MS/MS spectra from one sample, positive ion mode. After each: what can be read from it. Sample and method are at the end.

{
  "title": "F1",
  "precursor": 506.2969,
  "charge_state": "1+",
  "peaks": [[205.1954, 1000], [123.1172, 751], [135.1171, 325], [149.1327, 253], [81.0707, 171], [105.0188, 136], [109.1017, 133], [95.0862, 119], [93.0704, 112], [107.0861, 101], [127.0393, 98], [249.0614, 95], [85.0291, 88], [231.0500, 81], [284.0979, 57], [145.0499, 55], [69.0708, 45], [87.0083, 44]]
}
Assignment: Likely formula C24H40O10 ([M+NH4]+, ion C24H44NO10+). Estimated probability 0.98. Collision energy 27.5.
Peaks: 69.0708 = C5H9+; 81.0707 = C6H9+; 85.0291 = C4H5O2+; 87.0083 = C3H3O3+; 93.0704 = C7H9+; 95.0862 = C7H11+; 105.0188 = C3H5O4+; 107.0861 = C8H11+; 109.1017 = C8H13+; 123.1172 = C9H15+; 127.0393 = C6H7O3+; 135.1171 = C10H15+; 145.0499 = C6H9O4+; 149.1327 = C11H17+; 205.1954 = C15H25+; 231.0500 = C9H11O7+; 249.0614 = C9H13O8+; 284.0979 = C9H18NO9+

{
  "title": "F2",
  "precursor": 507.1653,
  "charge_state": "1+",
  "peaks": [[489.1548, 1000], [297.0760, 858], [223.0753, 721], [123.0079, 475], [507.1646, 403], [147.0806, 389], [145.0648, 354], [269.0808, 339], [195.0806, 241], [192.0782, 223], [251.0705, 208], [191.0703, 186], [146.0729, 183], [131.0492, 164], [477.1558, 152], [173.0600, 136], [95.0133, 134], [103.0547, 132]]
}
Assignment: Composition C28H27O9+; not identified further. Estimated probability 0.98. Collision energy 27.5.
Peaks: 95.0133 = C5H3O2+; 103.0547 = C8H7+; 131.0492 = C9H7O+; 145.0648 = C10H9O+; 146.0729 = C10H10O+•; 147.0806 = C10H11O+; 173.0600 = C11H9O2+; 191.0703 = C11H11O3+; 192.0782 = C11H12O3+•; 195.0806 = C14H11O+; 223.0753 = C15H11O2+; 251.0705 = C16H11O3+; 269.0808 = C16H13O4+; 297.0760 = C17H13O5+; 477.1558 = C27H25O8+ (CH2O lost); 489.1548 = C28H25O8+ (H2O lost); 507.1646 = precursor

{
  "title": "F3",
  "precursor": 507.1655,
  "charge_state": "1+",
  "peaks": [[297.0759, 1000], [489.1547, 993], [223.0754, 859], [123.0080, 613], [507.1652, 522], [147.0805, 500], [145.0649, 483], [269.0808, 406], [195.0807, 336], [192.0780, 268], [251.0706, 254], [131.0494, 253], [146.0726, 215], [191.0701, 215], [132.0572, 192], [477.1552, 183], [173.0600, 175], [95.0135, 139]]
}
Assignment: Composition C28H27O9+; not identified further. Estimated probability 0.98. Collision energy 27.5.
Peaks: 95.0135 = C5H3O2+; 131.0494 = C9H7O+; 132.0572 = C9H8O+•; 145.0649 = C10H9O+; 146.0726 = C10H10O+•; 147.0805 = C10H11O+; 173.0600 = C11H9O2+; 191.0701 = C11H11O3+; 192.0780 = C11H12O3+•; 195.0807 = C14H11O+; 223.0754 = C15H11O2+; 251.0706 = C16H11O3+; 269.0808 = C16H13O4+; 297.0759 = C17H13O5+; 477.1552 = C27H25O8+ (CH2O lost); 489.1547 = C28H25O8+ (H2O lost); 507.1652 = precursor

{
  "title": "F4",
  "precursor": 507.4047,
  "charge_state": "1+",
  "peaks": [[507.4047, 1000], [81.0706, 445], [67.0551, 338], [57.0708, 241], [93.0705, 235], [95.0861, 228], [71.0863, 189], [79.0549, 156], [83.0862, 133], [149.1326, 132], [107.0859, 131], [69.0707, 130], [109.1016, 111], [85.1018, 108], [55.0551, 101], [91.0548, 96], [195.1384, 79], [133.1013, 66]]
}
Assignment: Ion formula probably C31H55O5+. Collision energy 27.5.
Peaks: 55.0551 = C4H7+; 57.0708 = C4H9+; 67.0551 = C5H7+; 69.0707 = C5H9+; 71.0863 = C5H11+; 79.0549 = C6H7+; 81.0706 = C6H9+; 83.0862 = C6H11+; 85.1018 = C6H13+; 91.0548 = C7H7+; 93.0705 = C7H9+; 95.0861 = C7H11+; 107.0859 = C8H11+; 109.1016 = C8H13+; 133.1013 = C10H13+; 149.1326 = C11H17+; 195.1384 = C12H19O2+; 507.4047 = precursor

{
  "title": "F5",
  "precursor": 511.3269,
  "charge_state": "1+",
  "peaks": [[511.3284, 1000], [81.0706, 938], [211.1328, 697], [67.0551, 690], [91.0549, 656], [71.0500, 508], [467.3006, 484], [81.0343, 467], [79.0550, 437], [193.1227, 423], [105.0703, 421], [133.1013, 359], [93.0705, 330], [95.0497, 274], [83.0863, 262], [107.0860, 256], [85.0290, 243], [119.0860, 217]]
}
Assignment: Composition C28H47O8+; not identified further. Estimated probability 0.98. Collision energy 27.5.
Peaks: 67.0551 = C5H7+; 71.0500 = C4H7O+; 79.0550 = C6H7+; 81.0343 = C5H5O+; 81.0706 = C6H9+; 83.0863 = C6H11+; 85.0290 = C4H5O2+; 91.0549 = C7H7+; 93.0705 = C7H9+; 95.0497 = C6H7O+; 105.0703 = C8H9+; 107.0860 = C8H11+; 119.0860 = C9H11+; 133.1013 = C10H13+; 193.1227 = C12H17O2+; 211.1328 = C12H19O3+; 467.3006 = C26H43O7+ (C2H4O lost); 511.3284 = precursor

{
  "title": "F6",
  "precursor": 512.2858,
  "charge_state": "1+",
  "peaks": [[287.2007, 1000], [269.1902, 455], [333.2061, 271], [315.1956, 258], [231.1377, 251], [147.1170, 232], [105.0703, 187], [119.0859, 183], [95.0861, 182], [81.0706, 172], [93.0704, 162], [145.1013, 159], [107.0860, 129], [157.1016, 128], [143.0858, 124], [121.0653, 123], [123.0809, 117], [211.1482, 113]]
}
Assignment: Likely formula C26H38O9 ([M+NH4]+, ion C26H42NO9+). Estimated probability 0.96. Collision energy 27.5.
Peaks: 81.0706 = C6H9+; 93.0704 = C7H9+; 95.0861 = C7H11+; 105.0703 = C8H9+; 107.0860 = C8H11+; 119.0859 = C9H11+; 121.0653 = C8H9O+; 123.0809 = C8H11O+; 143.0858 = C11H11+; 145.1013 = C11H13+; 147.1170 = C11H15+; 157.1016 = C12H13+; 211.1482 = C16H19+; 231.1377 = C15H19O2+; 269.1902 = C19H25O+; 287.2007 = C19H27O2+; 315.1956 = C20H27O3+ (C6H15NO6 lost); 333.2061 = C20H29O4+ (C6H13NO5 lost)
Chance of each structure for C26H38O9 [M+NH4]+: Paniculoside III, C=C1C(=O)C23CCC4C(C)(C(=O)OC5OC(CO)C(O)C(O)C5O)CCCC4(C)C2C(O)CC1C3 0.26; C=C1C(=O)C23CCC4C(C)(C(=O)OC5OC(CO)C(O)C(O)C5O)CCCC4(C)C2(O)CCC1C3 0.13; C=CC1(C)C=C2C(O)C(=O)C3C(C)(C)CCCC3(C(=O)OC3OC(CO)C(O)C(O)C3O)C2CC1 0.12; C=C1C(=O)C23CCC1CC2(O)C1(C)CCCC(C)(C(=O)OC2OC(CO)C(O)C(O)C2O)C1CC3 0.04; other 0.45

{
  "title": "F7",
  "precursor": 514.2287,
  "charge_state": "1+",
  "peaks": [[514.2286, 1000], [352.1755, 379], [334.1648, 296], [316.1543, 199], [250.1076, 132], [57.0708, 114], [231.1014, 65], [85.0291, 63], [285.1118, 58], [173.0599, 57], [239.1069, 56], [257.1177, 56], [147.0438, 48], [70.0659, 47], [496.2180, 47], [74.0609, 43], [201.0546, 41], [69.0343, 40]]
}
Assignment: Likely formula C24H35NO11 ([M+H]+, ion C24H36NO11+). Estimated probability 0.91. Collision energy 27.5.
Peaks: 57.0708 = C4H9+; 69.0343 = C4H5O+; 70.0659 = C4H8N+; 74.0609 = C3H8NO+; 85.0291 = C4H5O2+; 147.0438 = C9H7O2+; 173.0599 = C11H9O2+; 201.0546 = C12H9O3+; 231.1014 = C14H15O3+; 239.1069 = C16H15O2+; 250.1076 = C13H16NO4+; 257.1177 = C16H17O3+; 316.1543 = C18H22NO4+ (C6H14O7 lost); 334.1648 = C18H24NO5+ (C6H12O6 lost); 352.1755 = C18H26NO6+ (C6H10O5 lost); 496.2180 = C24H34NO10+ (H2O lost); 514.2286 = precursor

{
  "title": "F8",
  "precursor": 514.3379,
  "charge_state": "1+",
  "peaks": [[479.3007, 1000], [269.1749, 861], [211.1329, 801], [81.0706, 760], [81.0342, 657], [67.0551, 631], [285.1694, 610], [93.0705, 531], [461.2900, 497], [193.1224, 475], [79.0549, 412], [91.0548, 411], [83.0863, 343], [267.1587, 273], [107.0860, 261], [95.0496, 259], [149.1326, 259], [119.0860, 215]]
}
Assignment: Likely formula C27H44O8 ([M+NH4]+, ion C27H48NO8+). Estimated probability 0.97. Collision energy 27.5.
Peaks: 67.0551 = C5H7+; 79.0549 = C6H7+; 81.0342 = C5H5O+; 81.0706 = C6H9+; 83.0863 = C6H11+; 91.0548 = C7H7+; 93.0705 = C7H9+; 95.0496 = C6H7O+; 107.0860 = C8H11+; 119.0860 = C9H11+; 149.1326 = C11H17+; 193.1224 = C12H17O2+; 211.1329 = C12H19O3+; 267.1587 = C15H23O4+; 269.1749 = C15H25O4+; 285.1694 = C15H25O5+; 461.2900 = C27H41O6+ (2 H2O + NH3 lost); 479.3007 = C27H43O7+ (H2O + NH3 lost)

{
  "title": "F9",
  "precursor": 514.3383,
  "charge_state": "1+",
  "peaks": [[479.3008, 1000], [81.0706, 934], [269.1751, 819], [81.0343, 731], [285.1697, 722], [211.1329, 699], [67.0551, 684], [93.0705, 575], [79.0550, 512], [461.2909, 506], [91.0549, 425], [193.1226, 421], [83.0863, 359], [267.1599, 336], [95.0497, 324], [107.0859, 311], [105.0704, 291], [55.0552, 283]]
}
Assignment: Likely formula C27H44O8 ([M+NH4]+, ion C27H48NO8+). Estimated probability 0.97. Collision energy 27.5.
Peaks: 55.0552 = C4H7+; 67.0551 = C5H7+; 79.0550 = C6H7+; 81.0343 = C5H5O+; 81.0706 = C6H9+; 83.0863 = C6H11+; 91.0549 = C7H7+; 93.0705 = C7H9+; 95.0497 = C6H7O+; 105.0704 = C8H9+; 107.0859 = C8H11+; 193.1226 = C12H17O2+; 211.1329 = C12H19O3+; 267.1599 = C15H23O4+; 269.1751 = C15H25O4+; 285.1697 = C15H25O5+; 461.2909 = C27H41O6+ (2 H2O + NH3 lost); 479.3008 = C27H43O7+ (H2O + NH3 lost)

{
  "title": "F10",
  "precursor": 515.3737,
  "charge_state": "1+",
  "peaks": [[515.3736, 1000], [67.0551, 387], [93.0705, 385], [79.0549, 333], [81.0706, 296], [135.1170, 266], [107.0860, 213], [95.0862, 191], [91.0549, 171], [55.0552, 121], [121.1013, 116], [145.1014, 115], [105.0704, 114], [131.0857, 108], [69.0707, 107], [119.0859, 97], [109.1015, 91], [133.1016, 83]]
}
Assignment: Composition C32H51O5+; not identified further. Estimated probability 0.99. Collision energy 27.5.
Peaks: 55.0552 = C4H7+; 67.0551 = C5H7+; 69.0707 = C5H9+; 79.0549 = C6H7+; 81.0706 = C6H9+; 91.0549 = C7H7+; 93.0705 = C7H9+; 95.0862 = C7H11+; 105.0704 = C8H9+; 107.0860 = C8H11+; 109.1015 = C8H13+; 119.0859 = C9H11+; 121.1013 = C9H13+; 131.0857 = C10H11+; 133.1016 = C10H13+; 135.1170 = C10H15+; 145.1014 = C11H13+; 515.3736 = precursor

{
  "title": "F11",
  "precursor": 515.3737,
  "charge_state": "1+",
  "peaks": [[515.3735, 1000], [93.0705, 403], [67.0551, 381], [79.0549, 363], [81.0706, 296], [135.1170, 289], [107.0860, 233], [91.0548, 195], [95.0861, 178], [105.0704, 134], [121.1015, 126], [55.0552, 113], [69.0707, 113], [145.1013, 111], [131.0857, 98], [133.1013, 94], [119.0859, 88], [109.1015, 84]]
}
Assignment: Composition C32H51O5+; not identified further. Estimated probability 0.99. Collision energy 27.5.
Peaks: 55.0552 = C4H7+; 67.0551 = C5H7+; 69.0707 = C5H9+; 79.0549 = C6H7+; 81.0706 = C6H9+; 91.0548 = C7H7+; 93.0705 = C7H9+; 95.0861 = C7H11+; 105.0704 = C8H9+; 107.0860 = C8H11+; 109.1015 = C8H13+; 119.0859 = C9H11+; 121.1015 = C9H13+; 131.0857 = C10H11+; 133.1013 = C10H13+; 135.1170 = C10H15+; 145.1013 = C11H13+; 515.3735 = precursor

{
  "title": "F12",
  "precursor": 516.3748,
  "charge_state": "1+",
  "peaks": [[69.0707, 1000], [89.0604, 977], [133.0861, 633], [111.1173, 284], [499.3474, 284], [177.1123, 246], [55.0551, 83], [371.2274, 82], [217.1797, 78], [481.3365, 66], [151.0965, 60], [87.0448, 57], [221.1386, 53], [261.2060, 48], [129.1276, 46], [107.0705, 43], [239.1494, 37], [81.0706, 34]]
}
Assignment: Likely formula C24H50O10 ([M+NH4]+, ion C24H54NO10+). Class: Organooxygen compounds. Estimated probability 0.99. Collision energy 27.5.
Peaks: 55.0551 = C4H7+; 69.0707 = C5H9+; 87.0448 = C4H7O2+; 89.0604 = C4H9O2+; 107.0705 = C4H11O3+; 111.1173 = C8H15+; 129.1276 = C8H17O+; 133.0861 = C6H13O3+; 151.0965 = C6H15O4+; 177.1123 = C8H17O4+; 217.1797 = C12H25O3+; 221.1386 = C10H21O5+; 261.2060 = C14H29O4+; 371.2274 = C16H35O9+ (C8H19NO lost); 481.3365 = C24H49O9+ (H2O + NH3 lost); 499.3474 = C24H51O10+ (NH3 lost)
Chance of each structure for C24H50O10 [M+NH4]+: CCCCCCC(O)COCCOCCOCCOCCOCCOCCOCCOCCO 0.18; OCCCCCCCCOCCOCCOCCOCCOCCOCCOCCOCCO (in silico) 0.03; other 0.79

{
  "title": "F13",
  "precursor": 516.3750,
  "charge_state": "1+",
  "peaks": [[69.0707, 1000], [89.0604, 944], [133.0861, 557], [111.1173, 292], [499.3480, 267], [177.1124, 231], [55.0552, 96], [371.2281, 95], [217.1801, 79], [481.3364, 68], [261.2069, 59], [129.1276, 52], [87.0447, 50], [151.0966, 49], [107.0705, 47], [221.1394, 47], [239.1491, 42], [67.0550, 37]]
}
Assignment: Likely formula C24H50O10 ([M+NH4]+, ion C24H54NO10+). Class: Organooxygen compounds. Estimated probability 0.99. Collision energy 27.5.
Peaks: 55.0552 = C4H7+; 69.0707 = C5H9+; 87.0447 = C4H7O2+; 89.0604 = C4H9O2+; 107.0705 = C4H11O3+; 111.1173 = C8H15+; 129.1276 = C8H17O+; 133.0861 = C6H13O3+; 151.0966 = C6H15O4+; 177.1124 = C8H17O4+; 217.1801 = C12H25O3+; 221.1394 = C10H21O5+; 239.1491 = C10H23O6+; 261.2069 = C14H29O4+; 371.2281 = C16H35O9+ (C8H19NO lost); 481.3364 = C24H49O9+ (H2O + NH3 lost); 499.3480 = C24H51O10+ (NH3 lost)
Chance of each structure for C24H50O10 [M+NH4]+: CCCCCCC(O)COCCOCCOCCOCCOCCOCCOCCOCCO 0.18; OCCCCCCCCOCCOCCOCCOCCOCCOCCOCCOCCO (in silico) 0.03; other 0.79

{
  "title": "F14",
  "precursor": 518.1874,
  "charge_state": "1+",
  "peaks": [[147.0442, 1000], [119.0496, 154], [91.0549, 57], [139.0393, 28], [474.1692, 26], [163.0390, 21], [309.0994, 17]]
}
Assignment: Likely formula C22H28O13 ([M+NH4]+, ion C22H32NO13+). Estimated probability 0.89. Collision energy 27.5.
Peaks: 91.0549 = C7H7+; 119.0496 = C8H7O+; 147.0442 = C9H7O2+

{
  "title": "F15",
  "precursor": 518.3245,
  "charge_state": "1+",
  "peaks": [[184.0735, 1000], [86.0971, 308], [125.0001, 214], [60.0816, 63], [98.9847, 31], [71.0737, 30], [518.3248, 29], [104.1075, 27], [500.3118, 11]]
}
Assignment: [M+H]+ of LPC 18:3, C26H48NO7P (rule-based lipid annotation). Double-bond position and branching are not determined. Collision energy 27.5.
Peaks: 60.0816 = C3H10N+; 86.0971 = C5H12N+; 125.0001 = C2H6O4P+; 184.0735 = C5H15NO4P+; 518.3248 = precursor

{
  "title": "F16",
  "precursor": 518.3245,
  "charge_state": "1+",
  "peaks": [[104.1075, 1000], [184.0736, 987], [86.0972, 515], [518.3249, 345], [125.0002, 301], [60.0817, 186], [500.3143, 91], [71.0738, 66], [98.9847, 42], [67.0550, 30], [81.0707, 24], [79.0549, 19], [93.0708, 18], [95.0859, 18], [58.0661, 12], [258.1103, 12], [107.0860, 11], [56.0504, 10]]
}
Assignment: [M+H]+ of LPC 18:3, C26H48NO7P (rule-based lipid annotation). Double-bond position and branching are not determined. Collision energy 27.5.
Peaks: 60.0817 = C3H10N+; 86.0972 = C5H12N+; 98.9847 = H4O4P+; 104.1075 = C5H14NO+; 125.0002 = C2H6O4P+; 184.0736 = C5H15NO4P+; 500.3143 = C26H47NO6P+ (H2O lost); 518.3249 = precursor

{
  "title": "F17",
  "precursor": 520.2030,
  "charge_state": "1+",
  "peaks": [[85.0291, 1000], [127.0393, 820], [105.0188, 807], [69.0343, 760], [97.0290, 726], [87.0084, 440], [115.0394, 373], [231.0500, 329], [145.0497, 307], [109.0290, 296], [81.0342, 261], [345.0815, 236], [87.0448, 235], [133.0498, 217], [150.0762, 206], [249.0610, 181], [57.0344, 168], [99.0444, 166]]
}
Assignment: Composition C22H34NO13+; not identified further. Class: Organooxygen compounds. Estimated probability 0.99. Collision energy 27.5.
Peaks: 57.0344 = C3H5O+; 69.0343 = C4H5O+; 81.0342 = C5H5O+; 85.0291 = C4H5O2+; 87.0084 = C3H3O3+; 87.0448 = C4H7O2+; 97.0290 = C5H5O2+; 99.0444 = C5H7O2+; 105.0188 = C3H5O4+; 109.0290 = C6H5O2+; 115.0394 = C5H7O3+; 127.0393 = C6H7O3+; 133.0498 = C5H9O4+; 145.0497 = C6H9O4+; 150.0762 = C5H12NO4+; 231.0500 = C9H11O7+; 249.0610 = C9H13O8+; 345.0815 = C14H17O10+ (C8H17NO3 lost)

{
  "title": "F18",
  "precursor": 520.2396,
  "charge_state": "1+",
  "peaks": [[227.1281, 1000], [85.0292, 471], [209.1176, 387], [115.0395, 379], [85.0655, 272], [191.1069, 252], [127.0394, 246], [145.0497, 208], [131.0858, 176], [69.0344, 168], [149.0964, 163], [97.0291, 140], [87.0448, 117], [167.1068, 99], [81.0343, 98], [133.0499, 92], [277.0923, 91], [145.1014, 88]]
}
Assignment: Likely formula C23H34O12 ([M+NH4]+, ion C23H38NO12+). Class: Fatty Acyls. Estimated probability 0.97. Collision energy 27.5.
Peaks: 69.0344 = C4H5O+; 81.0343 = C5H5O+; 85.0292 = C4H5O2+; 85.0655 = C5H9O+; 87.0448 = C4H7O2+; 97.0291 = C5H5O2+; 115.0395 = C5H7O3+; 127.0394 = C6H7O3+; 131.0858 = C10H11+; 133.0499 = C5H9O4+; 145.0497 = C6H9O4+; 145.1014 = C11H13+; 149.0964 = C10H13O+; 167.1068 = C10H15O2+; 191.1069 = C12H15O2+; 209.1176 = C12H17O3+; 227.1281 = C12H19O4+; 277.0923 = C11H17O8+

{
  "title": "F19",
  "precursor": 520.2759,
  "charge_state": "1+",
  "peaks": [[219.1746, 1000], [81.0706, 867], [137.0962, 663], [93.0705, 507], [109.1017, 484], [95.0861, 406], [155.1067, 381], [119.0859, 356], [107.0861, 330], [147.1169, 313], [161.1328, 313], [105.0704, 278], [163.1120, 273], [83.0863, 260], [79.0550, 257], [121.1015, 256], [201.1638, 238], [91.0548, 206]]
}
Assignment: Likely formula C24H38O11 ([M+NH4]+, ion C24H42NO11+). Estimated probability 0.95. Collision energy 27.5.
Peaks: 79.0550 = C6H7+; 81.0706 = C6H9+; 83.0863 = C6H11+; 91.0548 = C7H7+; 93.0705 = C7H9+; 95.0861 = C7H11+; 105.0704 = C8H9+; 107.0861 = C8H11+; 109.1017 = C8H13+; 119.0859 = C9H11+; 121.1015 = C9H13+; 137.0962 = C9H13O+; 147.1169 = C11H15+; 155.1067 = C9H15O2+; 161.1328 = C12H17+; 163.1120 = C11H15O+; 201.1638 = C15H21+; 219.1746 = C15H23O+

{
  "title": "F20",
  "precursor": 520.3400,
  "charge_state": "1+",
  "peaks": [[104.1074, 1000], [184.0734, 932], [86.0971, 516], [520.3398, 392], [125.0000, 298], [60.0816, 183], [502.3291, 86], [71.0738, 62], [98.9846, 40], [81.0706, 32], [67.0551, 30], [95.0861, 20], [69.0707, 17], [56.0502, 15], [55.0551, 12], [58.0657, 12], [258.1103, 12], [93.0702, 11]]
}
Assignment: [M+H]+ of LPC 18:2, C26H50NO7P (rule-based lipid annotation). Double-bond position and branching are not determined. Collision energy 27.5.
Peaks: 60.0816 = C3H10N+; 86.0971 = C5H12N+; 98.9846 = H4O4P+; 104.1074 = C5H14NO+; 125.0000 = C2H6O4P+; 184.0734 = C5H15NO4P+; 502.3291 = C26H49NO6P+ (H2O lost); 520.3398 = precursor

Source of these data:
Species named by the depositors: Biancaea decapetala
Mass spectrometer: Q Exactive
Project: Reference metabolome of Biancaea decapetala, several tissues, redundant spectra removed
